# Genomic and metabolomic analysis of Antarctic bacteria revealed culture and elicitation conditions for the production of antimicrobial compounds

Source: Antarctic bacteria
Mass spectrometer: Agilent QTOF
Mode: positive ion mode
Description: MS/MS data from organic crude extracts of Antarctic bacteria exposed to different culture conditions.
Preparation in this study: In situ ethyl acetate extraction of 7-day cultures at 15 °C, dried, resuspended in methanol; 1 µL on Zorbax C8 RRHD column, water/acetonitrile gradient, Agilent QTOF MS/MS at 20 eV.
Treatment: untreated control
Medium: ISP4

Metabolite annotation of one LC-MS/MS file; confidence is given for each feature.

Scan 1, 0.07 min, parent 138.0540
BIG PEAKS (25-100%): 138.056 [precursor] 94.065 [C6H8N+] 92.049 [C6H6N+] 81.937
MID-SIZE PEAKS (5-25%): 125.056 96.080 93.055 78.033 [C5H4N+] 55.933 53.037 [C4H5+]
-> Composition C7H8NO2+; not identified further. Likely class: Pyridines and derivatives. (p = 1.00)

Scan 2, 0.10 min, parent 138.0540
BIG PEAKS (25-100%): 138.054 [precursor] 94.065 [C6H8N+] 92.049 [C6H6N+] 81.937
MID-SIZE PEAKS (5-25%): 120.951 93.055 78.034 [C5H4N+] 65.039 [C5H5+] 55.933 53.040 [C4H5+]
-> Composition C7H8NO2+; not identified further. Likely class: Pyridines and derivatives. (p = 1.00)

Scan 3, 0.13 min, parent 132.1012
BIG PEAKS (25-100%): 132.101 [precursor] 60.081 [C3H10N+] 59.073 58.065 [C3H8N+]
MID-SIZE PEAKS (5-25%): 107.049 89.041 73.028 [C3H5O2+] 65.036
SMALL PEAKS (0-5%): 106.063 77.041
-> Ion C6H14NO2+, likely [M+H]+ of C6H13NO2; structure open. (p = 0.90).
Candidates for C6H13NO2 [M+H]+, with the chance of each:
  Beta-alanine betaine, C[N+](C)(C)CCC(=O)[O-] (56%)
  not listed (44%)

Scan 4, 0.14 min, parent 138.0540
BIG PEAKS (25-100%): 94.064 [C6H8N+] 92.050 [C6H6N+] 81.938 79.040 78.034 [C5H4N+] 65.039 [C5H5+] 55.934 53.038 [C4H5+] 52.030
MID-SIZE PEAKS (5-25%): 80.050 [C5H6N+]
-> Composition C7H8NO2+; not identified further. Likely class: Pyridines and derivatives. (p = 1.00)

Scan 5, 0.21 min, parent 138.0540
BIG PEAKS (25-100%): 138.055 [precursor] 94.066 92.049 [C6H6N+] 81.937 78.032 [C5H4N+]
MID-SIZE PEAKS (5-25%): 93.054 79.039 67.054 [C5H7+] 65.038 [C5H5+] 55.931
-> Composition C7H8NO2+; not identified further. Likely class: Pyridines and derivatives. (p = 1.00)

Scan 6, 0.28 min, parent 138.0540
BIG PEAKS (25-100%): 92.049 [C6H6N+] 81.936 79.040 78.034 [C5H4N+] 66.033 [C4H4N+] 65.037 [C5H5+] 55.934 53.037 [C4H5+] 52.026 51.021 [C4H3+]
-> Composition C7H8NO2+; not identified further. Likely class: Pyridines and derivatives. (p = 1.00)

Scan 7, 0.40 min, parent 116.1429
BIG PEAKS (25-100%): 116.143 [precursor] 74.096 [C4H12N+]
MID-SIZE PEAKS (5-25%): 88.115 59.072
SMALL PEAKS (0-5%): 114.111 104.969 90.903 88.996 75.098 58.066
-> Composition C7H18N+; not identified further. Likely class: Organonitrogen compounds. (p = 0.99)

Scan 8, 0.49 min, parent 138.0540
BIG PEAKS (25-100%): 138.056 [precursor] 94.066 [C6H8N+] 92.049 [C6H6N+] 81.938 78.034 [C5H4N+]
MID-SIZE PEAKS (5-25%): 110.950 96.080 95.060 57.934 53.041
-> Composition C7H8NO2+; not identified further. Likely class: Pyridines and derivatives. (p = 1.00)

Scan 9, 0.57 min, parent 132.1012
BIG PEAKS (25-100%): 132.102 [precursor]
MID-SIZE PEAKS (5-25%): 73.028 [C3H5O2+]
SMALL PEAKS (0-5%): 107.049 106.041 90.900 88.914 74.058 [C3H8NO+] 60.081 [C3H10N+] 59.073 58.064 [C3H8N+]
-> Composition C6H14NO2+; not identified further. (p = 1.00).
Candidates, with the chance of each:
  Beta-alanine betaine, C[N+](C)(C)CCC(=O)[O-] as [M+H]+ (30%)
  (2-hydroxy-3-oxopropyl)-trimethylazanium, C[N+](C)(C)CC(O)C=O as [M]+ (4%)
  not listed (66%)

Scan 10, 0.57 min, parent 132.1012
BIG PEAKS (25-100%): 132.101 [precursor] 73.028 [C3H5O2+] 59.073 58.064 [C3H8N+]
MID-SIZE PEAKS (5-25%): 119.032 116.070 [C5H10NO2+] 107.058 60.081 [C3H10N+]
SMALL PEAKS (0-5%): 77.036 53.937
-> Composition C6H14NO2+; not identified further. Likely class: Organonitrogen compounds. (p = 1.00).
Candidates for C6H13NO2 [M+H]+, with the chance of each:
  Beta-alanine betaine, C[N+](C)(C)CCC(=O)[O-] (44%)
  not listed (56%)

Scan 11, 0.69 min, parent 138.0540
BIG PEAKS (25-100%): 94.067 93.056 92.050 [C6H6N+] 80.048 [C5H6N+] 79.041 65.039 [C5H5+] 55.934 53.038 [C4H5+] 52.030 51.023 [C4H3+]
-> Composition C7H8NO2+; not identified further. Likely class: Pyridines and derivatives. (p = 1.00)

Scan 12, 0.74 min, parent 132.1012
BIG PEAKS (25-100%): 132.103 [precursor] 73.029 [C3H5O2+] 59.072 58.065 [C3H8N+]
MID-SIZE PEAKS (5-25%): 107.052 90.904 77.038 60.080 [C3H10N+]
SMALL PEAKS (0-5%): 117.058 74.033
-> Composition C6H14NO2+; not identified further. Likely class: Organonitrogen compounds. (p = 1.00).
Candidates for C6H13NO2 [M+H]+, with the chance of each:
  Beta-alanine betaine, C[N+](C)(C)CCC(=O)[O-] (44%)
  not listed (56%)

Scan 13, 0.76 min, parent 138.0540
BIG PEAKS (25-100%): 94.064 [C6H8N+] 92.049 [C6H6N+] 80.048 [C5H6N+] 79.042 78.032 [C5H4N+] 67.042 65.037 [C5H5+] 55.934 53.040 [C4H5+] 51.022 [C4H3+]
-> Composition C7H8NO2+; not identified further. Likely class: Pyridines and derivatives. (p = 1.00)

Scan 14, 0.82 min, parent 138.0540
BIG PEAKS (25-100%): 138.055 [precursor] 94.065 [C6H8N+] 92.050 [C6H6N+] 78.033 [C5H4N+]
MID-SIZE PEAKS (5-25%): 122.945 93.057 81.936 67.055 [C5H7+] 55.934 53.041
-> Composition C7H8NO2+; not identified further. Likely class: Pyridines and derivatives. (p = 1.00)

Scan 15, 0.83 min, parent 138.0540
BIG PEAKS (25-100%): 80.051 [C5H6N+] 79.042 78.037 65.039 [C5H5+] 55.934 53.038 [C4H5+] 51.023 [C4H3+]
MID-SIZE PEAKS (5-25%): 106.949 66.038 62.981
-> Composition C7H8NO2+; not identified further. Likely class: Pyridines and derivatives. (p = 1.00)

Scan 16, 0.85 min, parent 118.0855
BIG PEAKS (25-100%): 118.086 [precursor]
MID-SIZE PEAKS (5-25%): 65.039 [C5H5+] 59.073 58.067
SMALL PEAKS (0-5%): 102.956 92.906 90.903 74.059 [C3H8NO+] 67.028 60.068
-> Composition C5H12NO2+; not identified further. (p = 0.94)

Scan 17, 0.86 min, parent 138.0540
BIG PEAKS (25-100%): 92.052 78.033 [C5H4N+] 77.038 [C6H5+] 66.043 66.035 [C4H4N+] 65.038 [C5H5+] 55.934 53.040 [C4H5+] 52.031 51.024 [C4H3+]
-> Composition C7H8NO2+; not identified further. Likely class: Pyridines and derivatives. (p = 1.00)

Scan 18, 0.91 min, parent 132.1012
BIG PEAKS (25-100%): 132.102 [precursor] 73.028 [C3H5O2+] 60.081 [C3H10N+] 59.073 58.065 [C3H8N+]
MID-SIZE PEAKS (5-25%): 107.051 90.904 74.032 57.033 [C3H5O+]
SMALL PEAKS (0-5%): 77.038
-> Composition C6H14NO2+; not identified further. Likely class: Organonitrogen compounds. (p = 1.00).
Candidates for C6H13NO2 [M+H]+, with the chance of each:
  Beta-alanine betaine, C[N+](C)(C)CCC(=O)[O-] (44%)
  not listed (56%)

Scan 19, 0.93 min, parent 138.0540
BIG PEAKS (25-100%): 138.054 [precursor] 94.064 [C6H8N+]
MID-SIZE PEAKS (5-25%): 120.043 [C7H6NO+] 96.081 92.049 [C6H6N+] 81.939 78.036 77.040 [C6H5+] 55.935 53.038 [C4H5+]
-> Composition C7H8NO2+; not identified further. Likely class: Pyridines and derivatives. (p = 1.00)

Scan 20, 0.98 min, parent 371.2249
BIG PEAKS (25-100%): 371.227 [precursor] 177.111 [C8H17O4+] 133.086 [C6H13O3+] 89.060 [C4H9O2+]
MID-SIZE PEAKS (5-25%): 327.198 [C14H31O8+] 221.138 [C10H21O5+]
SMALL PEAKS (0-5%): 178.115 134.095 90.061 87.044 [C4H7O2+]
-> Composition C16H35O9+; not identified further. Likely class: Organooxygen compounds. (p = 0.99)

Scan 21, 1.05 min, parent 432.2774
BIG PEAKS (25-100%): 177.113 [C8H17O4+] 133.085 [C6H13O3+] 89.060 [C4H9O2+]
MID-SIZE PEAKS (5-25%): 416.245 [C17H38NO10+] 415.248 259.164 221.132 [C17H17+] 121.028 [C7H5O2+] 91.075 [C4H11O2+] 90.061
-> Composition C18H42NO10+; not identified further. Likely class: Organooxygen compounds. (p = 1.00)

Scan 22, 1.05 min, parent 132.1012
BIG PEAKS (25-100%): 132.102 [precursor] 73.028 [C3H5O2+] 60.082 [C3H10N+] 59.074 58.066 [C3H8N+]
MID-SIZE PEAKS (5-25%): 118.061 116.910 107.047 74.030 55.017 [C3H3O+]
-> Composition C6H14NO2+; not identified further. Likely class: Organonitrogen compounds. (p = 1.00).
Candidates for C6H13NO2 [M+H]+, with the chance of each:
  Beta-alanine betaine, C[N+](C)(C)CCC(=O)[O-] (44%)
  not listed (56%)

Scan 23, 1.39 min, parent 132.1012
BIG PEAKS (25-100%): 132.102 [precursor] 73.027 [C3H5O2+] 59.073 58.065 [C3H8N+]
MID-SIZE PEAKS (5-25%): 107.061 105.068 91.056 79.051 77.039 60.080 [C3H10N+]
-> Composition C6H14NO2+; not identified further. Likely class: Organonitrogen compounds. (p = 1.00).
Candidates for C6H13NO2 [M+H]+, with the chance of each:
  Beta-alanine betaine, C[N+](C)(C)CCC(=O)[O-] (43%)
  not listed (57%)

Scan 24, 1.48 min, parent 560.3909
BIG PEAKS (25-100%): 560.394 [precursor]
MID-SIZE PEAKS (5-25%): 98.096 [C6H12N+]
SMALL PEAKS (0-5%): 398.344 [C27H44NO+] 380.334 327.280 136.108 111.103 99.101 70.070 66.942
-> Composition C33H54NO6+; not identified further. Likely class: Steroids and steroid derivatives. (p = 0.92).
Candidates, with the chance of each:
  gamma-Chaconine, CC1CCC2C(C)C3C(CC4C5CC=C6CC(OC7OC(CO)C(O)C(O)C7O)CCC6(C)C5CCC43C)N2C1 as [M+H]+ (14%)
  Capsicastrine, CC1CCC(C(C)C2C(O)CC3C4CC=C5CC(OC6OC(CO)C(O)C(O)C6O)CCC5(C)C4CCC32C)NC1 as [M+H-H2O]+ (3%)
  not listed (83%)

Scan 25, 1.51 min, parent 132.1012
BIG PEAKS (25-100%): 132.101 [precursor]
MID-SIZE PEAKS (5-25%): 107.085 73.027 [C3H5O2+] 60.081 [C3H10N+] 58.066 [C3H8N+]
SMALL PEAKS (0-5%): 105.070 103.954 103.050 90.899 59.071
-> Composition C6H14NO2+; not identified further. (p = 1.00).
Candidates, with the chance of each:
  (2-hydroxy-3-oxopropyl)-trimethylazanium, C[N+](C)(C)CC(O)C=O as [M]+ (24%)
  Beta-alanine betaine, C[N+](C)(C)CCC(=O)[O-] as [M+H]+ (15%)
  not listed (61%)

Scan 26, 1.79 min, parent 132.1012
BIG PEAKS (25-100%): 58.065 [C3H8N+]
MID-SIZE PEAKS (5-25%): 77.040 73.027 [C3H5O2+] 65.039 [C5H5+] 59.066
SMALL PEAKS (0-5%): 91.052 89.033 62.927 60.082 51.019
-> Composition C6H14NO2+; not identified further. (p = 1.00).
Candidates, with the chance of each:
  Beta-alanine betaine, C[N+](C)(C)CCC(=O)[O-] as [M]+ (26%)
  Alanine betaine, CC(C(=O)[O-])[N+](C)(C)C as [M+H]+ (6%)
  (3-hydroxy-2-oxopropyl)-trimethylazanium, C[N+](C)(C)CC(=O)CO as [M]+ (6%)
  (2-methoxy-2-oxoethyl)-trimethylazanium, COC(=O)C[N+](C)(C)C as [M]+ (4%)
  not listed (58%)

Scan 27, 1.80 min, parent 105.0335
BIG PEAKS (25-100%): 51.021 [C4H3+]
MID-SIZE PEAKS (5-25%): 77.037 [C6H5+] 74.014 50.014
SMALL PEAKS (0-5%): 103.052 79.052 73.007 65.037 53.037 52.024
-> Ion formula probably C7H5O+. (p = 0.85)

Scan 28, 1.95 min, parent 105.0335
BIG PEAKS (25-100%): 51.022 [C4H3+]
MID-SIZE PEAKS (5-25%): 78.041 77.037 [C6H5+] 50.015
SMALL PEAKS (0-5%): 75.023 66.047 65.038 53.037 52.024
-> Ion formula probably C7H5O+. (p = 0.85)

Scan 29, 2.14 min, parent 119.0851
BIG PEAKS (25-100%): 103.052 78.046 77.038 [C6H5+] 65.037 [C5H5+] 52.028 51.022 [C4H3+]
MID-SIZE PEAKS (5-25%): 94.037 91.053 [C7H7+] 79.055 [C6H7+] 53.039 [C4H5+]
-> Composition C9H11+; not identified further. (p = 0.99)

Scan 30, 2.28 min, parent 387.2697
BIG PEAKS (25-100%): 349.170 221.989 200.116 181.980 109.062 [C5H10NaO+] 106.070 105.070 [C8H9+] 85.024 [C2H6NaO2+] 71.047 67.054 [C5H7+]
-> Ion C19H40NaO6+, likely [M+Na]+ of C19H40O6; structure open. Likely class: Organooxygen compounds. Another ion of the same compound would help confirm this. (p = 0.91)

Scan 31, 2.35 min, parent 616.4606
BIG PEAKS (25-100%): 616.458 [precursor] 599.434 [C30H63O11+] 177.116 133.084 [C6H13O3+] 89.060 [C4H9O2+] 87.042 [C4H7O2+]
MID-SIZE PEAKS (5-25%): 309.189 [C14H29O7+] 274.257 229.215 [C14H29O2+] 73.066
-> Composition C30H66NO11+; not identified further. Likely class: Organooxygen compounds. (p = 0.98)

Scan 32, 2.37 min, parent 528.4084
BIG PEAKS (25-100%): 177.114 133.085 [C6H13O3+] 117.091 [C6H13O2+] 89.059 [C4H9O2+] 73.066 [C4H9O+]
MID-SIZE PEAKS (5-25%): 528.410 [precursor] 511.381 [C26H55O9+] 221.137 [C10H21O5+] 71.085 [C5H11+] 57.069 [C4H9+]
-> Composition C26H58NO9+; not identified further. Likely class: Organooxygen compounds. (p = 1.00)

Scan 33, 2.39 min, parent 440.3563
BIG PEAKS (25-100%): 177.115 133.083 89.059 [C4H9O2+]
MID-SIZE PEAKS (5-25%): 379.314 279.270 [C19H35O+] 222.147 [C13H20NO2+] 217.121 99.083 85.103 71.084 [C5H11+]
-> Composition C22H50NO7+; not identified further. Likely class: Organooxygen compounds. (p = 0.99)

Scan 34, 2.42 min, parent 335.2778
BIG PEAKS (25-100%): 133.085 97.098 89.060 85.102 [C6H13+] 73.063 57.070 [C4H9+]
MID-SIZE PEAKS (5-25%): 235.090 206.035 153.087 149.129
-> Ion C18H39O5+, likely [M+H]+ of C18H38O5; structure open. Likely class: Organooxygen compounds. (p = 0.91).
Candidates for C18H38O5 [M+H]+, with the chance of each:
  2-[2-[2-(2-decoxyethoxy)ethoxy]ethoxy]ethanol, CCCCCCCCCCOCCOCCOCCOCCO (38%)
  2-[2-[2-[2-(7-methylnonoxy)ethoxy]ethoxy]ethoxy]ethanol, CCC(C)CCCCCCOCCOCCOCCOCCO (5%)
  2-[2-[2-[2-(5-ethyloctoxy)ethoxy]ethoxy]ethoxy]ethanol, CCCC(CC)CCCCOCCOCCOCCOCCO (5%)
  2-[2-[2-[2-(8-methylnonoxy)ethoxy]ethoxy]ethoxy]ethanol, CC(C)CCCCCCCOCCOCCOCCOCCO (4%)
  2-[2-[2-[2-(2-methylnonoxy)ethoxy]ethoxy]ethoxy]ethanol, CCCCCCCC(C)COCCOCCOCCOCCO (4%)
  not listed (44%)

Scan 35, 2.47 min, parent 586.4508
BIG PEAKS (25-100%): 586.454 [precursor]
MID-SIZE PEAKS (5-25%): 570.430 569.428 [C29H61O10+] 243.229 [C15H31O2+] 133.087 [C6H13O3+] 89.058 [C4H9O2+]
SMALL PEAKS (0-5%): 571.442 221.137 [C10H21O5+] 177.113 [C8H17O4+] 99.115 [C7H15+]
-> Ion C29H64NO10+, likely [M+NH4]+ of C29H60O10; structure open. Likely class: Organooxygen compounds. (p = 0.92).
Candidates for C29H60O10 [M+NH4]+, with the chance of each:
  CCCCCCCCCCCOCCOCCOCCOCCOCCOCCOCCOCCOCCO (49%)
  not listed (51%)

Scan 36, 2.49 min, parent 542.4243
BIG PEAKS (25-100%): 542.427 [precursor]
MID-SIZE PEAKS (5-25%): 527.416 526.395 [C26H56NO9+] 525.399 [C27H57O9+] 243.229 [C15H31O2+] 221.132 [C17H17+] 177.110 [C8H17O4+] 155.177 89.056 57.068
-> Composition C27H60NO9+; not identified further. Likely class: Organooxygen compounds. (p = 0.96)

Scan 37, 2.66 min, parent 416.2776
BIG PEAKS (25-100%): 208.101 182.081 [C9H12NO3+] 168.065 [C8H10NO3+] 167.059 95.085 [C7H11+] 85.065 [C5H9O+] 67.054 [C5H7+]
MID-SIZE PEAKS (5-25%): 183.084 163.054 [C13H7+] 57.068 [C4H9+]
-> Ion C25H38NO4+, likely [M+H]+ of C25H37NO4; structure open. (p = 0.95).
Candidates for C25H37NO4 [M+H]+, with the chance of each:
  Piericidin-A1-CD, CC=C(C)C(O)C(C)C=C(C)C=CCC(C)=CCc1[nH]c(OC)c(OC)c(=O)c1C (35%)
  CC=C(C)C(O)C(C)C=C(C)CC=CC(C)=CCc1nc(OC)c(OC)c(O)c1C (16%)
  CC=CC(OC)C(C)C=C(C)C=CCC(C)=CCc1[nH]c(OC)c(OC)c(=O)c1C (12%)
  COc1[nH]c(CC=C(C)CC=CC(C)=CC(C)C=C(C)C(C)O)c(C)c(=O)c1OC (9%)
  CC=C(C)C(O)C(C)C=CC(C)=CCC(C)=CCc1[nH]c(OC)c(OC)c(=O)c1C (8%)
  not listed (20%)

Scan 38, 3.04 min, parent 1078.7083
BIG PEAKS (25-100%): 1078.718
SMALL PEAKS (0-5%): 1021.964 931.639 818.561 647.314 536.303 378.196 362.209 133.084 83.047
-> Not annotated.
